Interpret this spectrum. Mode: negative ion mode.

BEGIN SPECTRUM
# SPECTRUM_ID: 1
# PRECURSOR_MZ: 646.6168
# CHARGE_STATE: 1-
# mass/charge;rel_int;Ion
152.996;0.04;
227.202;0.03;C14H27O2-
250.254;0.05;C17H32N-
255.233;0.13;C16H31O2-
278.250;0.03;C18H32NO-
280.265;0.06;C18H34NO-
290.250;0.08;C19H32NO-
306.246;0.05;C19H32NO2-
307.247;0.06;
308.259;0.07;C19H34NO2-
309.264;0.03;
337.349;0.12;C23H45O-
338.349;0.03;
382.371;0.07;C24H48NO2-
383.355;0.12;C24H47O3-
391.224;0.06;
392.389;0.04;C26H50NO-
423.373;0.04;
588.576;0.11;C39H74NO2- (loss of C3H6O)
589.578;0.04;
590.556;0.04;C38H72NO3- (loss of C4H8)
615.595;0.03;
616.604;0.48;C41H78NO2- (loss of CH2O)
617.608;0.27;
618.611;0.07;
628.606;0.06;C42H78NO2- (loss of H2O)
629.611;0.03;
646.616;1.00;C42H80NO3- (precursor)
END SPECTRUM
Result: Best ion formula, uncertain: C42H80NO3-. Eluted at 869 s.

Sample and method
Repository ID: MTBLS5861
